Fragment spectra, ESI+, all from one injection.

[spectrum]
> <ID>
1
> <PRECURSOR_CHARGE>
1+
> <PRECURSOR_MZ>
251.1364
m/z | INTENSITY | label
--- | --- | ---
59.0499 | 100 | C3H7O+
135.0028 | 26 | 
192.0631 | 32 | C8H11NNaO3+
Call: Composition C11H20N2NaO3+; not identified further. This ion alone may not settle the call. Confidence 0.97. Eluted at 18 s. Collision energy 30.

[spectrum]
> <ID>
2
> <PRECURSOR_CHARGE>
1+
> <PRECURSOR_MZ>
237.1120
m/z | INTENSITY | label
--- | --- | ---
57.0708 | 8 | C4H9+
66.0445 | 3 | 
96.9222 | 57 | 
111.0444 | 20 | C6H7O2+
125.0598 | 7 | C7H9O2+
139.0394 | 4 | C7H7O3+
153.0548 | 24 | C8H9O3+
177.0908 | 5 | C11H13O2+
181.0491 | 8 | C9H9O4+
181.1221 | 5 | C11H17O2+
191.1064 | 23 | C12H15O2+
195.1010 | 8 | 
209.1170 | 100 | C12H17O3+
219.1012 | 7 | C13H15O3+
237.1103 | 20 | precursor
Call: Composition C13H17O4+; not identified further. Confidence 0.99. Eluted at 24 s. Collision energy 30.
Structure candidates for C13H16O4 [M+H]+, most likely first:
  CC1(C)CC(=O)C2=C(C1)OC1OC(=O)CC21C 0.11
  CC1(C)CC(=O)C2=C(C1)OC1(CCC(=O)O1)C2 0.06
  none of these 0.83

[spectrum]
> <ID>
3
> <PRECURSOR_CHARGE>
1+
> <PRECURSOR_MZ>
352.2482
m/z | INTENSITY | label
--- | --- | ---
52.9183 | 2 | 
57.0708 | 6 | C4H9+
70.0659 | 7 | C4H8N+
88.0762 | 100 | C4H10NO+
92.1018 | 4 | 
104.0708 | 5 | C4H10NO2+
104.9927 | 10 | 
106.0866 | 15 | C4H12NO2+
173.1136 | 2 | 
186.9953 | 4 | 
187.9972 | 2 | 
219.1734 | 14 | 
223.0123 | 3 | 
267.7399 | 3 | 
291.1954 | 8 | C18H27O3+
310.9246 | 2 | 
334.2370 | 80 | 
352.2485 | 25 | precursor
Call: Ion C20H34NO4+, likely [M+H]+ of C20H33NO4; structure open. Class: Benzene and substituted derivatives. Confidence 0.95. Eluted at 30 s. Collision energy 30.
Structure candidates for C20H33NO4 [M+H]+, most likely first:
  CC(C)(C)c1cc(CC(=O)N(CCO)CCO)cc(C(C)(C)C)c1O (in silico) 0.13
  none of these 0.87

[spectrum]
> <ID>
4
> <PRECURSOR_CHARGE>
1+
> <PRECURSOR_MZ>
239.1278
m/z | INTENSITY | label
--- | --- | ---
57.0707 | 5 | C4H9+
67.9952 | 1 | 
81.0708 | 1 | 
83.0863 | 6 | C6H11+
89.0603 | 5 | C4H9O2+
92.1034 | 3 | 
98.9193 | 2 | 
111.0442 | 2 | 
123.0805 | 2 | 
125.0598 | 3 | 
133.1013 | 2 | 
135.0807 | 1 | 
137.0596 | 13 | C8H9O2+
147.1167 | 2 | 
151.1116 | 4 | C10H15O+
165.0546 | 16 | C9H9O3+
165.1270 | 2 | 
175.1115 | 4 | 
180.9036 | 5 | 
193.1222 | 98 | C12H17O2+
221.0941 | 2 | 
221.1170 | 100 | C13H17O3+
221.1492 | 2 | 
232.2223 | 1 | 
239.1268 | 9 | precursor
Call: Ion C13H19O4+, likely [M+H]+ of C13H18O4; structure open. Confidence 0.98. Eluted at 31 s. Collision energy 30.

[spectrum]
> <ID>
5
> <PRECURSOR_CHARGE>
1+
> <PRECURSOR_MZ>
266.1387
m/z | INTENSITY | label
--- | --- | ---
80.0501 | 22 | C5H6N+
92.1059 | 8 | 
92.9721 | 5 | 
108.0444 | 12 | C6H6NO+
121.0286 | 95 | C7H5O2+
139.8552 | 5 | 
148.0748 | 6 | 
148.0880 | 8 | 
149.0596 | 100 | C9H9O2+
154.9072 | 6 | 
164.9297 | 9 | 
202.0862 | 17 | C12H12NO2+
203.1068 | 18 | C13H15O2+
219.1375 | 11 | 
225.1488 | 10 | 
Call: Composition C14H20NO4+; not identified further. Confidence 0.99. Eluted at 35 s. Collision energy 30.

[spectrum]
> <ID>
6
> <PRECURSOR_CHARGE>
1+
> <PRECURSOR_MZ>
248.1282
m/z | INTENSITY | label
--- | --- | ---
80.0501 | 37 | C5H6N+
92.1028 | 31 | 
104.9926 | 28 | 
108.0441 | 17 | C6H6NO+
121.0287 | 81 | C7H5O2+
149.0597 | 100 | C9H9O2+
190.0122 | 27 | 
202.0863 | 25 | C12H12NO2+
230.1174 | 23 | C14H16NO2+
248.1276 | 30 | precursor
Call: Composition C14H18NO3+; not identified further. Confidence 0.99. Eluted at 35 s. Collision energy 30.

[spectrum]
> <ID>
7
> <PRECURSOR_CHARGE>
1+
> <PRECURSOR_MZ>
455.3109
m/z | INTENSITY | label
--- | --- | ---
59.0612 | 100 | C2H7N2+
89.0120 | 1 | 
92.1036 | 2 | 
108.9387 | 1 | 
156.0075 | 1 | 
372.4001 | 1 | 
372.7497 | 1 | 
Call: Composition C24H43N2O6+; not identified further. This ion alone may not settle the call. Confidence 0.97. Eluted at 46 s. Collision energy 30.

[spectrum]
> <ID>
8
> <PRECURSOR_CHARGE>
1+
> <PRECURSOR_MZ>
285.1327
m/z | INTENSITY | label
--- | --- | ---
71.0499 | 18 | C4H7O+
83.0497 | 14 | C5H7O+
101.0601 | 15 | C5H9O2+
107.0494 | 100 | C7H7O+
119.0703 | 7 | C5H11O3+
121.0649 | 4 | 
137.0806 | 2 | 
149.0596 | 4 | 
159.0803 | 4 | C11H11O+
161.0804 | 3 | 
267.1223 | 48 | 
Call: Ion C14H21O6+, likely [M+H]+ of C14H20O6; structure open. Confidence 1.00. Eluted at 46 s. Collision energy 30.
Structure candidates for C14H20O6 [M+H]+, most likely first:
  O=C(CCc1ccc(O)cc1)OCC(CO)(CO)CO (in silico) 0.18
  none of these 0.82

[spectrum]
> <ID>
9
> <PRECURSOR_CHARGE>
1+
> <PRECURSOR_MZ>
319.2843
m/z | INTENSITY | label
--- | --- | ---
57.0708 | 34 | C4H9+
66.9924 | 2 | 
71.0862 | 33 | C5H11+
85.1019 | 21 | C6H13+
89.0603 | 100 | 
92.1026 | 3 | 
107.0707 | 6 | C4H11O3+
113.1318 | 4 | 
133.0861 | 11 | 
151.0963 | 11 | C6H15O4+
169.9270 | 2 | 
172.0133 | 3 | 
Call: Triethylene Glycol Monododecyl Ether, C18H38O4, [M+H]+, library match (level 2). SMILES CCCCCCCCCCCCOCCOCCOCCO Chain, branch and double-bond positions are not determined. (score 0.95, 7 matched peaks). Eluted at 74 s. Collision energy 30.

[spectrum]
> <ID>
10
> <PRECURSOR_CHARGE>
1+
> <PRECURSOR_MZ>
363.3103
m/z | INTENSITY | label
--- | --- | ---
57.0708 | 25 | C4H9+
58.0622 | 3 | 
71.0863 | 24 | C5H11+
80.8745 | 3 | 
85.1018 | 21 | C6H13+
89.0603 | 100 | 
99.1174 | 4 | C7H15+
104.9931 | 5 | 
107.0702 | 6 | C4H11O3+
133.0858 | 22 | 
151.0968 | 6 | C6H15O4+
164.1206 | 4 | 
177.1112 | 5 | 
195.1229 | 11 | C8H19O5+
309.0624 | 4 | 
Call: Formula C20H42O5, ion [M+H]+. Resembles 3,6,9,12-Tetraoxatetracosan-1-ol (O(CCO)CCOCCOCCOCCCCCCCCCCCC) but not peak for peak; possibly an isomer. Chain isomers are possible. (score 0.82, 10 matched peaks). Eluted at 74 s. Collision energy 30.

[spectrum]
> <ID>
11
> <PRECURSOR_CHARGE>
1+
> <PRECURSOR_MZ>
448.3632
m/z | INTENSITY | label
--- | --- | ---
57.0707 | 16 | C4H9+
69.0707 | 28 | C5H9+
83.0863 | 28 | C6H11+
89.0602 | 60 | 
93.0703 | 15 | C7H9+
95.0858 | 25 | C7H11+
107.0858 | 94 | C8H11+
109.1016 | 56 | C8H13+
121.1012 | 94 | C9H13+
123.1170 | 21 | C9H15+
133.0858 | 38 | 
135.1169 | 26 | C10H15+
137.1321 | 12 | C10H17+
149.1327 | 31 | C11H17+
151.0962 | 24 | C6H15O4+
163.1483 | 86 | C12H19+
184.1222 | 11 | 
195.1228 | 100 | C8H19O5+
219.2103 | 41 | 
322.8099 | 12 | 
351.9308 | 13 | 
415.2063 | 15 | 
Call: Ion C24H50NO6+, likely [M+NH4]+ of C24H46O6; structure open. Confidence 0.97. Eluted at 76 s. Collision energy 30.

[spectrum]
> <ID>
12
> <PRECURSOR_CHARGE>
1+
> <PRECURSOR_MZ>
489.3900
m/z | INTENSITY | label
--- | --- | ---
59.0613 | 100 | C2H7N2+
92.1008 | 8 | 
92.1059 | 6 | 
120.8545 | 5 | 
131.9497 | 5 | 
438.4436 | 6 | 
Call: Composition C26H53N2O6+; not identified further. This ion alone may not settle the call. Confidence 0.96. Eluted at 76 s. Collision energy 30.

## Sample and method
Organism or sample type: Homo sapiens
Instrument: Thermo Q Exactive Orbitrap
Material: cultured CD34+-derived reticulocytes
Method: lipidomics, positive mode
Extract: MeOH:MeCN:H2O (5:3:2)
Dataset: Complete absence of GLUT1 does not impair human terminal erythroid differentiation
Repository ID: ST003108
